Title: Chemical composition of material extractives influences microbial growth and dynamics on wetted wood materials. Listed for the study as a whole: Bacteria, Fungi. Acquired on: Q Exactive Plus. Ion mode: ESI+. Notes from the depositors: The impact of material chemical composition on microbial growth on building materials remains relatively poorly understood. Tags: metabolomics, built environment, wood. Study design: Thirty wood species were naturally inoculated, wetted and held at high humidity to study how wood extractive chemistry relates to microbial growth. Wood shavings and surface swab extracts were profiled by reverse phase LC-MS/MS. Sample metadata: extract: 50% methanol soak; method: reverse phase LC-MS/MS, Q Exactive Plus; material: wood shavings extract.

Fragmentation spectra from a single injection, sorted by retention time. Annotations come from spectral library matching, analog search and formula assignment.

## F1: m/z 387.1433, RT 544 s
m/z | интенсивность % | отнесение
107.0487 | 24 | C7H7O+
137.0597 | 72 | C8H9O2+
151.0751 | 21 | C9H11O2+
161.0593 | 17 | C10H9O2+
167.0699 | 100 | C9H11O3+
175.0753 | 18 | C11H11O2+
177.0543 | 25 | C10H9O3+
181.0491 | 18 | C9H9O4+
191.0701 | 24 | C11H11O3+
203.0699 | 63 | C12H11O3+
215.0699 | 27 | C13H11O3+
277.0851 | 19 | C18H13O3+
279.1006 | 24 | C18H15O3+
286.1195 | 98 | C17H18O4+•
305.0807 | 31 | C19H13O4+ (C2H10O3 lost)
307.0964 | 20 | C19H15O4+ (C2H8O3 lost)
316.1304 | 58 | C18H20O5+•
337.1064 | 19 | C20H17O5+ (CH6O2 lost)
Result: The ion is C21H23O7+. Estimated probability 0.99.
Chance of each structure for C21H24O8 [M+H-H2O]+: COc1cc(C=CC=O)ccc1OC(CO)C(O)c1cc(OC)c(O)c(OC)c1 0.29 | Nitidanin, COc1cc(C2Oc3cc(C=CCO)cc(OC)c3OC2CO)cc(OC)c1O 0.03 | not listed 0.68

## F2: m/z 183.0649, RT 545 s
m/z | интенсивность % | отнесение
77.0384 | 19 | C6H5+ phenyl
95.0490 | 100 | C6H7O+ (C3H4O3 lost)
96.0522 | 4 | 
97.9687 | 5 | 
113.9635 | 15 | 
123.0438 | 69 | C7H7O2+ (C2H4O2 lost)
124.0471 | 4 | 
140.0466 | 31 | C7H8O3+•
141.9584 | 5 | 
155.0700 | 36 | C8H11O3+ (CO lost)
183.0649 | 9 | C9H11O4+ precursor
Result: [M+H]+ of Syringaldehyde (C9H10O4); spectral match. COc1cc(C=O)cc(OC)c1O

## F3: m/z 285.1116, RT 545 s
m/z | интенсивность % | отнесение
161.0596 | 10 | C10H9O2+
161.0956 | 5 | C11H13O+
221.0595 | 20 | C15H9O2+ (C2H8O2 lost)
225.0909 | 28 | C15H13O2+ (C2H4O2 lost)
253.0855 | 100 | C16H13O3+ (CH4O lost)
254.0901 | 13 | 
285.1114 | 21 | C17H17O4+ precursor
Result: The ion is C17H17O4+. Estimated probability 1.00.

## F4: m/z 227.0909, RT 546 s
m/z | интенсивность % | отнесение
93.0696 | 5 | C7H9+
107.0490 | 4 | C7H7O+
121.0647 | 12 | C8H9O+
123.0439 | 4 | C7H7O2+
131.0488 | 7 | C9H7O+ (C2H8O4 lost)
137.0598 | 7 | C8H9O2+ (C3H6O3 lost)
140.0463 | 8 | 
149.0596 | 21 | C9H9O2+ (C2H6O3 lost)
155.0704 | 8 | C8H11O3+ (C3H4O2 lost)
159.0440 | 7 | C10H7O2+ (CH8O3 lost)
167.0698 | 100 | C9H11O3+ (C2H4O2 lost)
168.0737 | 7 | 
177.0544 | 34 | C10H9O3+ (CH6O2 lost)
181.0492 | 10 | C9H9O4+ (C2H6O lost)
181.0862 | 5 | C10H13O3+ (CH2O2 lost)
186.2209 | 6 | 
195.0656 | 10 | C10H11O4+ (CH4O lost)
209.0803 | 29 | C11H13O4+ (H2O lost)
Result: Likely formula C11H14O5 ([M+H]+, ion C11H15O5+). Estimated probability 0.97.

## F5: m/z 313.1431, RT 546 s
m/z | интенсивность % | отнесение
85.0281 | 5 | C4H5O2+
91.0541 | 100 | C7H7+
107.0491 | 7 | C7H7O+
131.0489 | 25 | C9H7O+
149.0231 | 47 | C8H5O3+
151.0389 | 15 | C8H7O3+
153.0546 | 10 | C8H9O3+
163.0753 | 5 | C10H11O2+
Result: The ion is C19H21O4+. Estimated probability 1.00.

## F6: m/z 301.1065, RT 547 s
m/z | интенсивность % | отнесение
91.0541 | 21 | C7H7+
119.0491 | 19 | C8H7O+
149.0595 | 24 | C9H9O2+
151.0387 | 15 | C8H7O3+
153.0697 | 15 | C12H9+
177.0546 | 29 | C10H9O3+
181.0645 | 46 | C13H9O+
195.0803 | 32 | C14H11O+
209.0594 | 22 | C14H9O2+ (C3H8O3 lost)
211.0749 | 15 | C14H11O2+ (C3H6O3 lost)
213.0904 | 47 | C14H13O2+ (C3H4O3 lost)
223.0752 | 21 | C15H11O2+ (C2H6O3 lost)
226.0623 | 20 | C14H10O3+•
241.0853 | 57 | C15H13O3+ (C2H4O2 lost)
258.0893 | 15 | C15H14O4+•
269.0796 | 27 | C16H13O4+ (CH4O lost)
273.1120 | 14 | C16H17O4+ (CO lost)
301.1059 | 100 | C17H17O5+ precursor
Result: The ion is C17H17O5+. Estimated probability 1.00.

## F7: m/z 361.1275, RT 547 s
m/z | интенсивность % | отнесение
91.0540 | 6 | C7H7+
93.0698 | 5 | C7H9+
107.0491 | 6 | C7H7O+
119.0491 | 6 | C8H7O+
121.0646 | 100 | C8H9O+
122.0679 | 5 | 
133.0645 | 7 | C9H9O+
137.0596 | 8 | C8H9O2+
147.0440 | 10 | C9H7O2+
151.0751 | 5 | C9H11O2+
161.0595 | 5 | C10H9O2+
162.0673 | 20 | C10H10O2+•
163.0387 | 8 | C9H7O3+
163.0748 | 5 | C10H11O2+
167.0701 | 40 | C9H11O3+
179.0699 | 7 | C10H11O3+
180.0776 | 4 | 
181.0493 | 14 | C9H9O4+
Result: The ion is C19H21O7+. Estimated probability 1.00.

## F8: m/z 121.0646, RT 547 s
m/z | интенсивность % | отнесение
77.0385 | 13 | C6H5+ (C2H4O lost)
79.0539 | 5 | C6H7+ (C2H2O lost)
89.0573 | 3 | 
91.0541 | 30 | C7H7+ (CH2O lost)
93.0698 | 54 | C7H9+ (CO lost)
95.0493 | 8 | C6H7O+ (C2H2 lost)
103.0541 | 24 | C8H7+ (H2O lost)
117.9315 | 3 | 
121.0647 | 100 | C8H9O+ precursor
Result: The ion is C8H9O+. Estimated probability 1.00.

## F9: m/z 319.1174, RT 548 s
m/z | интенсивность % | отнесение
121.0645 | 4 | C8H9O+
137.0595 | 42 | C8H9O2+
139.0388 | 4 | C7H7O3+
149.0596 | 39 | C9H9O2+
151.0387 | 68 | C8H7O3+
151.0750 | 7 | C9H11O2+
153.0543 | 7 | C8H9O3+
165.0546 | 10 | C9H9O3+
167.0700 | 6 | C9H11O3+
177.0543 | 100 | C10H9O3+
213.0908 | 7 | C14H13O2+
241.0861 | 11 | C15H13O3+ (C2H6O3 lost)
273.1114 | 11 | C16H17O4+ (CH2O2 lost)
319.1167 | 7 | C17H19O6+ precursor
Result: Likely formula C17H18O6 ([M+H]+, ion C17H19O6+). Estimated probability 0.87.
Chance of each structure for C17H18O6 [M+H]+: Erone, COc1cc(C(=O)C(CO)Oc2ccccc2OC)ccc1O 0.08 | COc1cc(C(=O)C(CO)c2ccc(O)c(OC)c2)ccc1O 0.03 | not listed 0.89

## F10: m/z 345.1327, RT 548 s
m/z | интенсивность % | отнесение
75.0260 | 5 | 
107.0490 | 15 | C7H7O+
121.0647 | 15 | C8H9O+
131.0490 | 27 | C9H7O+
137.0596 | 30 | C8H9O2+
159.0440 | 5 | C10H7O2+
163.0753 | 9 | C10H11O2+
177.0907 | 6 | C11H13O2+
191.0700 | 21 | C11H11O3+
225.0909 | 13 | C15H13O2+
253.0856 | 15 | C16H13O3+ (C3H8O3 lost)
267.1006 | 8 | C17H15O3+ (C2H6O3 lost)
281.0801 | 7 | C17H13O4+ (C2H8O2 lost)
285.1114 | 16 | C17H17O4+ (C2H4O2 lost)
295.0958 | 29 | C18H15O4+ (CH6O2 lost)
313.1063 | 100 | C18H17O5+ (CH4O lost)
314.1121 | 22 | 
345.1334 | 4 | C19H21O6+ precursor
Result: The ion is C19H21O6+. Estimated probability 0.99.

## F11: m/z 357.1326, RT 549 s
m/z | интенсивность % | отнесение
137.0595 | 100 | C8H9O2+
151.0391 | 13 | C8H7O3+
161.0595 | 11 | C10H9O2+
161.0959 | 30 | C11H13O+
162.0668 | 11 | C10H10O2+•
175.0751 | 19 | C11H11O2+
177.0549 | 11 | C10H9O3+
177.0907 | 16 | C11H13O2+
203.0701 | 35 | C12H11O3+
215.0701 | 12 | C13H11O3+
249.0913 | 11 | C17H13O2+
249.1845 | 26 | 
277.0857 | 16 | C18H13O3+ (C2H8O3 lost)
279.1002 | 13 | C18H15O3+ (C2H6O3 lost)
286.1194 | 49 | C17H18O4+•
289.0852 | 9 | C19H13O3+ (CH8O3 lost)
294.0884 | 11 | C18H14O4+•
307.0956 | 19 | C19H15O4+ (CH6O2 lost)
Result: The ion is C20H21O6+. Estimated probability 0.99.

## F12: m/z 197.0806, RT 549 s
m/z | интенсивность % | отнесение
81.0697 | 17 | C6H9+
91.0541 | 18 | C7H7+
93.0698 | 11 | C7H9+
95.0489 | 11 | C6H7O+
95.0854 | 17 | C7H11+
105.0698 | 15 | C8H9+ (C2H4O4 lost)
109.0646 | 28 | C7H9O+ (C3H4O3 lost)
113.9636 | 54 | 
115.9640 | 18 | 
125.0597 | 13 | C7H9O2+ (C3H4O2 lost)
133.0282 | 10 | C8H5O2+ (C2H8O2 lost)
137.0596 | 100 | C8H9O2+ (C2H4O2 lost)
151.0390 | 47 | C8H7O3+ (C2H6O lost)
151.0753 | 11 | C9H11O2+ (CH2O2 lost)
155.0703 | 18 | C8H11O3+ (C2H2O lost)
157.0843 | 12 | 
165.0548 | 21 | C9H9O3+ (CH4O lost)
179.0702 | 25 | C10H11O3+ (H2O lost)
Result: The ion is C10H13O4+. Possibly formed in the source. Estimated probability 1.00.

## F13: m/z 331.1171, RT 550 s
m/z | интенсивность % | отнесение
91.0542 | 35 | C7H7+
98.9841 | 18 | 
121.0649 | 49 | C8H9O+
137.0597 | 67 | C8H9O2+
149.0231 | 19 | C8H5O3+
149.0599 | 26 | C9H9O2+
151.0754 | 23 | C9H11O2+
165.0697 | 17 | C13H9+
167.0703 | 15 | C9H11O3+
183.0808 | 20 | C13H11O+
211.0755 | 38 | C14H11O2+
225.0912 | 25 | C15H13O2+
238.0625 | 16 | C15H10O3+•
253.0857 | 22 | C16H13O3+ (C2H6O3 lost)
271.0959 | 28 | C16H15O4+ (C2H4O2 lost)
299.0911 | 18 | C17H15O5+ (CH4O lost)
315.0849 | 19 | C17H15O6+ (CH4 lost)
331.1164 | 100 | C18H19O6+ precursor
Result: Ion formula probably C18H19O6+. Estimated probability 0.81.

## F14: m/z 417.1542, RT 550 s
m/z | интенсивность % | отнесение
117.0697 | 18 | C9H9+
137.0590 | 6 | C8H9O2+
145.0645 | 66 | C10H9O+
155.0702 | 5 | C8H11O3+
167.0701 | 12 | C9H11O3+
173.0594 | 65 | C11H9O2+
181.0487 | 6 | C9H9O4+
190.0621 | 4 | 
201.0543 | 9 | C12H9O3+
205.0856 | 15 | C12H13O3+
217.0861 | 4 | C13H13O3+
218.0567 | 6 | 
233.0804 | 100 | C13H13O4+
234.0838 | 7 | 
245.0799 | 7 | C14H13O4+
Result: Likely formula C22H24O8 ([M+H]+, ion C22H25O8+). Estimated probability 0.86.

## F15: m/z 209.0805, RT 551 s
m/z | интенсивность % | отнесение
59.0493 | 9 | C3H7O+
84.9597 | 15 | 
91.0541 | 20 | C7H7+
93.0334 | 22 | C6H5O+
93.0698 | 19 | C7H9+
95.0490 | 8 | C6H7O+
103.0541 | 14 | C8H7+
106.0412 | 47 | C7H6O+•
121.0647 | 88 | C8H9O+ (C3H4O3 lost)
125.0595 | 17 | C7H9O2+ (C4H4O2 lost)
131.0490 | 7 | C9H7O+ (C2H6O3 lost)
145.0282 | 7 | C9H5O2+ (C2H8O2 lost)
149.0595 | 100 | C9H9O2+ (C2H4O2 lost)
153.0908 | 16 | C9H13O2+ (C2O2 lost)
177.0544 | 46 | C10H9O3+ (CH4O lost)
181.0856 | 15 | C10H13O3+ (CO lost)
191.0698 | 11 | C11H11O3+ (H2O lost)
209.0803 | 16 | C11H13O4+ precursor
Result: The ion is C11H13O4+. Estimated probability 1.00.

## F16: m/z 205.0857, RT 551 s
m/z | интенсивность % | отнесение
57.0699 | 6 | C4H9+
85.0283 | 6 | C4H5O2+
135.0806 | 4 | C9H11O+ (C3H2O2 lost)
145.0644 | 22 | C10H9O+ (C2H4O2 lost)
149.0231 | 100 | C8H5O3+ (C4H8 lost)
150.0269 | 5 | 
164.0702 | 43 | 
173.0600 | 7 | C11H9O2+ (CH4O lost)
187.0758 | 5 | C12H11O2+ (H2O lost)
205.0854 | 25 | C12H13O3+ precursor
Result: The ion is C12H13O3+. Estimated probability 0.99.

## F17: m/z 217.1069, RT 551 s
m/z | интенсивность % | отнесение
55.0544 | 8 | C4H7+
69.0699 | 20 | C5H9+
83.0491 | 24 | C5H7O+
85.0283 | 8 | C4H5O2+
101.0597 | 11 | C5H9O2+
111.0440 | 56 | C6H7O2+
111.1170 | 7 | C8H15+
129.0698 | 7 | 
155.0701 | 100 | C8H11O3+ (C2H6O2 lost)
173.0807 | 91 | C8H13O4+ (C2H4O lost)
174.0842 | 7 | 
199.0966 | 7 | C10H15O4+ (H2O lost)
217.1060 | 62 | C10H17O5+ precursor
Result: The ion is C10H17O5+. Estimated probability 0.93.

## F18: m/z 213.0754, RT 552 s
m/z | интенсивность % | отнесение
93.0699 | 13 | C7H9+
95.0487 | 7 | C6H7O+
95.0854 | 8 | C7H11+
99.0437 | 21 | C5H7O2+
107.0489 | 49 | C7H7O+
111.0440 | 12 | C6H7O2+
123.0438 | 8 | C7H7O2+ (C3H6O3 lost)
125.0593 | 7 | C7H9O2+ (C3H4O3 lost)
135.0801 | 25 | C9H11O+ (CH2O4 lost)
135.1167 | 7 | 
139.0022 | 6 | 
153.0543 | 7 | C8H9O3+ (C2H4O2 lost)
163.0386 | 8 | C9H7O3+ (CH6O2 lost)
163.0751 | 23 | 
167.0701 | 100 | C9H11O3+ (CH2O2 lost)
195.0652 | 35 | C10H11O4+ (H2O lost)
195.1013 | 19 | 
195.1391 | 11 | 
Result: Likely formula C10H12O5 ([M+H]+, ion C10H13O5+). Estimated probability 0.94.

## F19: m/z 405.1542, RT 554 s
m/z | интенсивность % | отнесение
119.0492 | 7 | C8H7O+
131.0491 | 13 | C9H7O+
133.0650 | 9 | C9H9O+
137.0596 | 12 | C8H9O2+
147.0438 | 50 | C9H7O2+
149.0596 | 9 | C9H9O2+
151.0388 | 15 | C8H7O3+
161.0595 | 41 | C10H9O2+
167.0701 | 22 | C9H11O3+
175.0757 | 7 | C11H11O2+
177.0549 | 10 | C10H9O3+
179.0701 | 100 | C10H11O3+
181.0497 | 8 | C9H9O4+
191.0699 | 11 | C11H11O3+
203.0701 | 24 | C12H11O3+
233.0806 | 19 | C13H13O4+
300.0984 | 10 | C17H16O5+•
313.1062 | 6 | C18H17O5+ (C3H8O3 lost)
Result: The ion is C21H25O8+. Estimated probability 0.99.

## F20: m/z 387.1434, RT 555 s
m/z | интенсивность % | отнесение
123.0438 | 15 | C7H7O2+
131.0487 | 29 | C9H7O+
137.0594 | 79 | C8H9O2+
151.0388 | 67 | C8H7O3+
167.0699 | 99 | C9H11O3+
175.0753 | 30 | C11H11O2+
177.0548 | 26 | C10H9O3+
181.0493 | 41 | C9H9O4+
185.0597 | 14 | C12H9O2+
191.0699 | 33 | C11H11O3+
192.0391 | 28 | 
203.0698 | 100 | C12H11O3+
207.1022 | 28 | C12H15O3+
207.1382 | 24 | C13H19O2+
215.0702 | 27 | C13H11O3+
233.0793 | 42 | 
307.0970 | 14 | C19H15O4+ (C2H8O3 lost)
309.1123 | 14 | C19H17O4+ (C2H6O3 lost)
Result: The ion is C21H23O7+. Estimated probability 0.99.
Chance of each structure for C21H24O8 [M+H-H2O]+: COc1cc(C=CC=O)ccc1OC(CO)C(O)c1cc(OC)c(O)c(OC)c1 0.29 | Nitidanin, COc1cc(C2Oc3cc(C=CCO)cc(OC)c3OC2CO)cc(OC)c1O 0.03 | not listed 0.68

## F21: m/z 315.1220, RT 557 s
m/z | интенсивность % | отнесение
91.0540 | 12 | C7H7+
92.0574 | 7 | 
131.0490 | 8 | C9H7O+
149.0231 | 7 | C8H5O3+
149.0594 | 17 | C9H9O2+
150.0260 | 4 | 
153.0179 | 42 | C7H5O4+
161.0595 | 15 | C10H9O2+
195.0799 | 11 | C14H11O+
223.0751 | 22 | C15H11O2+ (C3H8O3 lost)
237.0910 | 7 | C16H13O2+ (C2H6O3 lost)
251.0698 | 10 | C16H11O3+ (C2H8O2 lost)
255.1011 | 17 | C16H15O3+ (C2H4O2 lost)
265.0861 | 20 | C17H13O3+ (CH6O2 lost)
283.0957 | 100 | C17H15O4+ (CH4O lost)
284.1008 | 16 | 
315.1223 | 8 | C18H19O5+ precursor
Result: Likely formula C18H18O5 ([M+H]+, ion C18H19O5+). Estimated probability 0.85.

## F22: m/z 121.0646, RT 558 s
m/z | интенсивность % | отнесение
52.9496 | 3 | 
59.0492 | 4 | 
74.0777 | 4 | 
77.0384 | 6 | C6H5+ (C2H4O lost)
79.0541 | 6 | C6H7+ (C2H2O lost)
91.0539 | 35 | C7H7+ (CH2O lost)
93.0697 | 49 | C7H9+ (CO lost)
94.0652 | 25 | 
95.0489 | 9 | C6H7O+ (C2H2 lost)
103.0540 | 31 | C8H7+ (H2O lost)
105.0330 | 5 | C7H5O+ (CH4 lost)
121.0646 | 100 | C8H9O+ precursor
Result: The ion is C8H9O+. Class: Benzene and substituted derivatives. Possibly formed in the source. Estimated probability 0.99.

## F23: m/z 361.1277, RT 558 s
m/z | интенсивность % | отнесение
91.0540 | 7 | C7H7+
107.0490 | 17 | C7H7O+
119.0491 | 9 | C8H7O+
121.0644 | 9 | C8H9O+
131.0490 | 20 | C9H7O+
137.0595 | 54 | C8H9O2+
147.0437 | 21 | C9H7O2+
151.0387 | 9 | C8H7O3+
161.0594 | 14 | C10H9O2+
162.0669 | 20 | C10H10O2+•
163.0749 | 33 | C10H11O2+
165.0542 | 9 | C9H9O3+
167.0699 | 100 | C9H11O3+
179.0699 | 26 | C10H11O3+
180.0777 | 19 | C10H12O3+•
181.0490 | 18 | C9H9O4+
192.0780 | 8 | 
193.0497 | 8 | C10H9O4+
Result: The ion is C19H21O7+. Estimated probability 1.00.

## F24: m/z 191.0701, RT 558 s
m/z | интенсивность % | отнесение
57.0700 | 12 | 
59.0493 | 81 | C3H7O+
73.0644 | 6 | 
101.0594 | 7 | 
103.0540 | 18 | C8H7+ (C3H4O3 lost)
105.9626 | 8 | 
118.0411 | 12 | C8H6O+•
131.0490 | 32 | C9H7O+ (C2H4O2 lost)
148.0518 | 8 | C9H8O2+•
149.0231 | 29 | C8H5O3+ (C3H6 lost)
149.9522 | 4 | 
150.0264 | 6 | 
163.0750 | 46 | C10H11O2+ (CO lost)
173.0594 | 5 | C11H9O2+ (H2O lost)
176.0464 | 18 | C10H8O3+•
191.0699 | 100 | C11H11O3+ precursor
Result: The ion is C11H11O3+. Possibly formed in the source. Estimated probability 0.97. Possibly an in-source product of F20.

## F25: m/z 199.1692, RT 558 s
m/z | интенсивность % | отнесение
67.0541 | 11 | C5H7+
69.0698 | 100 | C5H9+
74.0964 | 60 | 
79.0543 | 12 | C6H7+
81.0697 | 25 | C6H9+
83.0853 | 11 | C6H11+
93.0699 | 9 | C7H9+
95.0489 | 18 | C6H7O+
95.0852 | 27 | C7H11+
96.9608 | 23 | 
100.0756 | 9 | 
107.0854 | 17 | C8H11+ (C4H12O2 lost)
111.1165 | 47 | C8H15+ (C4H8O2 lost)
121.1012 | 19 | C9H13+ (C3H10O2 lost)
128.9505 | 20 | 
135.1168 | 8 | C10H15+ (C2H8O2 lost)
139.0385 | 38 | 
140.0467 | 95 | 
Result: The ion is C12H23O2+. Estimated probability 0.99.

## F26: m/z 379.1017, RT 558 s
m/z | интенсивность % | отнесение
107.0490 | 22 | C7H7O+
131.0489 | 15 | C9H7O+
132.0570 | 14 | C9H8O+•
137.0595 | 18 | C8H9O2+
151.0388 | 10 | C8H7O3+
160.0515 | 13 | C10H8O2+•
163.0751 | 49 | C10H11O2+
167.0700 | 34 | C9H11O3+
177.0549 | 10 | C10H9O3+
177.0906 | 33 | C11H13O2+
179.0699 | 13 | C10H11O3+
180.0779 | 13 | C10H12O3+•
181.0501 | 18 | C9H9O4+
182.0931 | 18 | C10H14O3+•
192.0779 | 100 | C11H12O3+•
207.0655 | 10 | C11H11O4+
313.1060 | 25 | 
331.0814 | 12 | C17H15O7+ (CH4O2 lost)
Result: Likely formula C18H18O9 ([M+H]+, ion C18H19O9+). Estimated probability 0.94.
Chance of each structure for C18H18O9 [M+H]+: COc1cc(C2Oc3cc(C(=O)O)cc(O)c3OC2CO)cc(OC)c1O (in silico) 0.12 | not listed 0.88

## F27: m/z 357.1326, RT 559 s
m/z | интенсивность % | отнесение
133.0645 | 8 | C9H9O+
137.0596 | 100 | C8H9O2+
147.0440 | 11 | C9H7O2+
161.0593 | 12 | C10H9O2+
161.0958 | 34 | C11H13O+
162.0677 | 14 | C10H10O2+•
175.0753 | 26 | C11H11O2+
176.1197 | 11 | C12H16O+•
177.0546 | 12 | C10H9O3+
177.0908 | 10 | C11H13O2+
203.0699 | 48 | C12H11O3+
215.0694 | 12 | C13H11O3+
249.0914 | 7 | C17H13O2+
249.1846 | 25 | 
267.1014 | 7 | C17H15O3+ (C3H6O3 lost)
277.0856 | 14 | C18H13O3+ (C2H8O3 lost)
294.0881 | 8 | 
307.0956 | 12 | C19H15O4+ (CH6O2 lost)
Result: The ion is C20H21O6+. Estimated probability 1.00.

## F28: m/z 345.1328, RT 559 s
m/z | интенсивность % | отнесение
75.0260 | 12 | 
85.0281 | 5 | C4H5O2+
93.0698 | 4 | C7H9+
109.0283 | 4 | C6H5O2+
121.0646 | 100 | C8H9O+
131.0490 | 12 | C9H7O+
137.0596 | 16 | C8H9O2+
163.0755 | 9 | C10H11O2+
165.0545 | 48 | C9H9O3+
177.0907 | 15 | C11H13O2+
191.0699 | 11 | C11H11O3+
253.0849 | 7 | C16H13O3+ (C3H8O3 lost)
285.1116 | 7 | C17H17O4+ (C2H4O2 lost)
286.2198 | 4 | 
295.0965 | 10 | C18H15O4+ (CH6O2 lost)
313.1065 | 38 | C18H17O5+ (CH4O lost)
314.1115 | 9 | 
Result: The ion is C19H21O6+. Estimated probability 1.00.

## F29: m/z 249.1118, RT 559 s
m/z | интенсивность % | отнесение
118.0777 | 19 | C9H10+•
131.0857 | 6 | C10H11+
133.0649 | 5 | C9H9O+
159.0800 | 14 | C11H11O+ (C3H6O3 lost)
160.1250 | 4 | 
161.0958 | 100 | C11H13O+ (C3H4O3 lost)
162.0997 | 5 | 
176.1200 | 6 | 
177.0543 | 14 | C10H9O3+ (C4H8O lost)
187.0758 | 7 | C12H11O2+ (C2H6O2 lost)
189.0912 | 7 | C12H13O2+ (C2H4O2 lost)
191.0692 | 9 | C11H11O3+ (C3H6O lost)
204.0784 | 7 | 
209.0801 | 16 | C11H13O4+ (C3H4 lost)
231.1017 | 5 | C14H15O3+ (H2O lost)
249.1119 | 37 | C14H17O4+ precursor
Result: The ion is C14H17O4+. Estimated probability 0.99.
